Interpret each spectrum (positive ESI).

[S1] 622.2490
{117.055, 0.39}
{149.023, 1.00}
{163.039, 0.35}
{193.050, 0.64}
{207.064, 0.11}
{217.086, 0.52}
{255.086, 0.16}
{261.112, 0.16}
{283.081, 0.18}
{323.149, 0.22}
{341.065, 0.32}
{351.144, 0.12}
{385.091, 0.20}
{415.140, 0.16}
Ion C30H40NO13+, likely [M+NH4]+ of C30H36O13; structure open. Estimated probability 0.95. RT 1029 s.
Annotated peaks: 117.055 = C5H9O3+ | 149.023 = C8H5O3+ | 163.039 = C9H7O3+ | 193.050 = C10H9O4+ | 207.064 = C11H11O4+ | 217.086 = C13H13O3+ | 255.086 = C12H15O6+ | 261.112 = C15H17O4+ | 283.081 = C13H15O7+ | 323.149 = C17H23O6+ | 341.065 = C18H13O7+ | 351.144 = C18H23O7+ | 385.091 = C20H17O8+ | 415.140 = C22H23O8+

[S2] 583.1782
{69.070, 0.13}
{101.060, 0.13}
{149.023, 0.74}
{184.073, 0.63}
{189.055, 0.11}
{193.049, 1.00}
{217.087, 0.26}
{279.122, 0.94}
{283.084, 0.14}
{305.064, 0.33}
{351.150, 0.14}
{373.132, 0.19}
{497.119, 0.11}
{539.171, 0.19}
Best formula C23H30ClF3N4O8 as [M+H]+; not identified further. RT 1029 s.
Annotated peaks: 69.070 = C5H9+ | 101.060 = C5H9O2+ | 539.171 = C21H30ClF2N4O8+ (loss of C2HF)

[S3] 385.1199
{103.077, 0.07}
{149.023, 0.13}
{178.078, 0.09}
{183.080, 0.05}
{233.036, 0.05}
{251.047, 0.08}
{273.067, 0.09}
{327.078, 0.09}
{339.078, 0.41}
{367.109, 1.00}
Ion C21H22O5P+, likely [M+H]+ of C21H21O5P; structure open. Estimated probability 0.95. RT 1033 s.
Annotated peaks: 183.080 = C13H11O+ | 233.036 = C12H10O3P+ | 251.047 = C12H12O4P+ | 273.067 = C15H14O3P+ | 327.078 = C18H16O4P+ (loss of C3H6O) | 339.078 = C19H16O4P+ (loss of C2H6O) | 367.109 = C21H20O4P+ (loss of H2O)

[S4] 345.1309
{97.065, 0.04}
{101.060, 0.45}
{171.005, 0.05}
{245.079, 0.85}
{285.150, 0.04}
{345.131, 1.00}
Composition C17H22NaO6+; not identified further. Possibly formed in the source. Estimated probability 0.99. RT 1051 s.
Annotated peaks: 97.065 = C6H9O+ | 101.060 = C5H9O2+ | 245.079 = C12H14NaO4+ | 345.131 = precursor

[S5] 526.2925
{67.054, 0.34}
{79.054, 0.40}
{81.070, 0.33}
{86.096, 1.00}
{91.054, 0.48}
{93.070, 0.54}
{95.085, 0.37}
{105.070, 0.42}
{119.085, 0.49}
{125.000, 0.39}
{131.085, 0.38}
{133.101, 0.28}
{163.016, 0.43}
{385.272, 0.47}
Composition C27H45NO7P+; not identified further. Estimated probability 0.96. RT 1063 s.
Annotated peaks: 67.054 = C5H7+ | 79.054 = C6H7+ | 81.070 = C6H9+ | 86.096 = C5H12N+ | 91.054 = C7H7+ | 93.070 = C7H9+ | 95.085 = C7H11+ | 105.070 = C8H9+ | 119.085 = C9H11+ | 125.000 = C2H6O4P+ | 131.085 = C10H11+ | 133.101 = C10H13+ | 163.016 = C5H8O4P+ | 385.272 = C25H37O3+

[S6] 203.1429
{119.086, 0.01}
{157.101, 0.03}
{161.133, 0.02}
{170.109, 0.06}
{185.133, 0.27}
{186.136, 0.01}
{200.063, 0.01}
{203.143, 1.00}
Composition C14H19O+; not identified further. Estimated probability 1.00. RT 1104 s.
Annotated peaks: 119.086 = C9H11+ (loss of C5H8O) | 157.101 = C12H13+ (loss of C2H6O) | 161.133 = C12H17+ (loss of C2H2O) | 170.109 = C13H14+• | 185.133 = C14H17+ (loss of H2O) | 203.143 = precursor

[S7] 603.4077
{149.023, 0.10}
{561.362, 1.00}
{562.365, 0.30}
Composition C30H60NaO10+; not identified further. Likely class: Organooxygen compounds. This ion alone may not settle the call. Estimated probability 0.94. RT 1110 s.
Annotated peaks: 149.023 = C8H5O3+ | 561.362 = C27H54NaO10+ (loss of C3H6)

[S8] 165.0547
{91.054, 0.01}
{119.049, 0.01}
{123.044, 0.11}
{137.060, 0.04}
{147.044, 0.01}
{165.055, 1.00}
Composition C9H9O3+; not identified further. Estimated probability 1.00. RT 1119 s.
Annotated peaks: 91.054 = C7H7+ (loss of C2H2O3) | 119.049 = C8H7O+ (loss of CH2O2) | 123.044 = C7H7O2+ (loss of C2H2O) | 137.060 = C8H9O2+ (loss of CO) | 147.044 = C9H7O2+ (loss of H2O) | 165.055 = precursor

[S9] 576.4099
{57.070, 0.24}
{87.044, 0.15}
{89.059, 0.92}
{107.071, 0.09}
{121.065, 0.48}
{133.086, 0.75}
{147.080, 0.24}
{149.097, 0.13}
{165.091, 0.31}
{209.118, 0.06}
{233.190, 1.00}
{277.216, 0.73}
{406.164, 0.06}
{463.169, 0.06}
Composition C30H58NO9+; not identified further. Estimated probability 1.00. RT 1125 s.
Annotated peaks: 57.070 = C4H9+ | 87.044 = C4H7O2+ | 89.059 = C4H9O2+ | 107.071 = C4H11O3+ | 121.065 = C8H9O+ | 133.086 = C6H13O3+ | 147.080 = C10H11O+ | 149.097 = C10H13O+ | 165.091 = C10H13O2+ | 233.190 = C16H25O+ | 277.216 = C18H29O2+

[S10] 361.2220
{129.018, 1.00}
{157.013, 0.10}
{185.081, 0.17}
[M+H]+, C18H32O7, CCCCOC(=O)CC(O)(CC(=O)OCCCC)C(=O)OCCCC, Tributyl citrate [level 2]. RT 1155 s.
Annotated peaks: 129.018 = C5H5O4+ | 157.013 = C6H5O5+ | 185.081 = C9H13O4+

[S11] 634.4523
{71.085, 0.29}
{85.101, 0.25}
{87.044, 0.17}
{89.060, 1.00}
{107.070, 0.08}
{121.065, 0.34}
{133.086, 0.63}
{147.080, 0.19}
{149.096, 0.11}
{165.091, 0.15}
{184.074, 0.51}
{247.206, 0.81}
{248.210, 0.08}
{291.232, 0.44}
Precursor ion composition C33H64NO10+; no structure assigned. RT 1163 s.
Annotated peaks: 71.085 = C5H11+ | 85.101 = C6H13+ | 87.044 = C4H7O2+ | 89.060 = C4H9O2+ | 107.070 = C4H11O3+ | 121.065 = C8H9O+ | 133.086 = C6H13O3+ | 147.080 = C10H11O+ | 149.096 = C10H13O+ | 165.091 = C10H13O2+ | 184.074 = C9H12O4+• | 247.206 = C17H27O+ | 291.232 = C19H31O2+

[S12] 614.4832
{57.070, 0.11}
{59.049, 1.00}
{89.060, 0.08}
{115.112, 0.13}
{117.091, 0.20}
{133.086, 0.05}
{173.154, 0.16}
Ion C31H68NO10+, likely [M+NH4]+ of C31H64O10; structure open. Estimated probability 0.94. RT 1182 s.
Annotated peaks: 57.070 = C4H9+ | 59.049 = C3H7O+ | 89.060 = C4H9O2+ | 115.112 = C7H15O+ | 117.091 = C6H13O2+ | 133.086 = C6H13O3+ | 173.154 = C10H21O2+
Possible structures for C31H64O10 [M+NH4]+ (probability): 0.46 CCCCOCC(C)OCC(C)OCC(C)OCC(C)OCC(C)OCC(C)OCC(C)OCC(C)OCC(C)O | 0.09 CCCCOC(C)COC(C)COC(C)COC(C)COC(C)COC(C)COC(C)COC(C)COC(C)CO | 0.45 none of these

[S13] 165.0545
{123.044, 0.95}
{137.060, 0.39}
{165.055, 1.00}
Composition C9H9O3+; not identified further. Estimated probability 1.00. RT 1197 s.
Annotated peaks: 123.044 = C7H7O2+ (loss of C2H2O) | 137.060 = C8H9O2+ (loss of CO) | 165.055 = precursor

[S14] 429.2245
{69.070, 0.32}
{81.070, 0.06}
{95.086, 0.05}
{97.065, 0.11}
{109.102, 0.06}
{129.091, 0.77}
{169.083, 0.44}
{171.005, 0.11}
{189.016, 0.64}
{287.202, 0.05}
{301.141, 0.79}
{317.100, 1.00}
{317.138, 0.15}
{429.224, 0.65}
Ion C23H34NaO6+, likely [M+Na]+ of C23H34O6; structure open. Estimated probability 0.98. RT 1239 s.
Annotated peaks: 69.070 = C5H9+ | 81.070 = C6H9+ | 95.086 = C7H11+ | 97.065 = C6H9O+ | 109.102 = C8H13+ | 129.091 = C7H13O2+ | 169.083 = C7H14NaO3+ | 189.016 = C8H6NaO4+ | 301.141 = C16H22NaO4+ | 317.100 = C15H18NaO6+ | 317.138 = C18H21O5+ | 429.224 = precursor

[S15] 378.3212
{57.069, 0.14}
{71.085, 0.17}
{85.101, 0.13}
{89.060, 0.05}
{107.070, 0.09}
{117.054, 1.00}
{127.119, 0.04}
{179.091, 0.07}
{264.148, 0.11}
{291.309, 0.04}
Composition C20H44NO5+; not identified further. Estimated probability 1.00. RT 1247 s.
Annotated peaks: 57.069 = C4H9+ | 71.085 = C5H11+ | 85.101 = C6H13+ | 107.070 = C4H11O3+ | 117.054 = C5H9O3+ | 179.091 = C7H15O5+

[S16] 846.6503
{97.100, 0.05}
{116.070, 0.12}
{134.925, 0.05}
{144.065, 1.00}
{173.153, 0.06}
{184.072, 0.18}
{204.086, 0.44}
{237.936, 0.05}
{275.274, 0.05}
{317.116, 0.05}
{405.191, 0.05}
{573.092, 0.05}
Unassigned. RT 1272 s.

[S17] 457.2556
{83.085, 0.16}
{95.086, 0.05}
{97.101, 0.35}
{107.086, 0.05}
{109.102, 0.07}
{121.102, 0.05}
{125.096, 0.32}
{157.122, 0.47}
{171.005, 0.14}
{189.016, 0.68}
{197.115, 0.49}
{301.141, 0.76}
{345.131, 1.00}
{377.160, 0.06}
Ion C25H38NaO6+, likely [M+Na]+ of C25H38O6; structure open. Estimated probability 0.94. RT 1275 s.
Annotated peaks: 83.085 = C6H11+ | 95.086 = C7H11+ | 97.101 = C7H13+ | 107.086 = C8H11+ | 109.102 = C8H13+ | 121.102 = C9H13+ | 125.096 = C8H13O+ | 157.122 = C9H17O2+ | 189.016 = C8H6NaO4+ | 197.115 = C9H18NaO3+ | 301.141 = C16H22NaO4+ | 345.131 = C17H22NaO6+

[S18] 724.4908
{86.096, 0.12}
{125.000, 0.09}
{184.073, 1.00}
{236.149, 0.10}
Fragments are those of a phosphatidylcholine. Mass fits PC 32:5, C40H70NO8P, as [M+H]+. RT 1298 s.
Annotated peaks: 86.096 = C5H12N+ | 125.000 = C2H6O4P+ | 184.073 = C5H15NO4P+ | 236.149 = C10H22NO5+

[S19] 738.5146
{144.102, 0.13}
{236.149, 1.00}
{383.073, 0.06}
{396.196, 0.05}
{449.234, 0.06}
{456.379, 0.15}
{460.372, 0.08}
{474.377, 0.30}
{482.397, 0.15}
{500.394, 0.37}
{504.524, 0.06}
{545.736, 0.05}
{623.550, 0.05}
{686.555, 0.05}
Unassigned. RT 1329 s.

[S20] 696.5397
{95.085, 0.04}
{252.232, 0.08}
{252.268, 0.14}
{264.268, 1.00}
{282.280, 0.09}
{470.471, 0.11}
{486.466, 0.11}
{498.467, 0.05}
hexosylceramide; HexCer 18:1;O2/16:2; C40H73NO8; [M+H]+. RT 1348 s.
Annotated peaks: 95.085 = C7H11+ | 252.232 = C16H30NO+ | 252.268 = C17H34N+ | 264.268 = C18H34N+ | 282.280 = C18H36NO+ | 470.471 = C33H60N+ | 486.466 = C33H60NO+ | 498.467 = C34H60NO+

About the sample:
Source given for the study: environmental samples
Mass spectrometer: Q Exactive
Study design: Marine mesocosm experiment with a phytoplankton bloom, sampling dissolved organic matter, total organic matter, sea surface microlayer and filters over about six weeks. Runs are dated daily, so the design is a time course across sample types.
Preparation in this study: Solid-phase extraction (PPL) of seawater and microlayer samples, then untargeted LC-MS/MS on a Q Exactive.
Extract: solid-phase extraction (PPL)
Material: total organic matter
Setting: seaspray mesocosm
Project: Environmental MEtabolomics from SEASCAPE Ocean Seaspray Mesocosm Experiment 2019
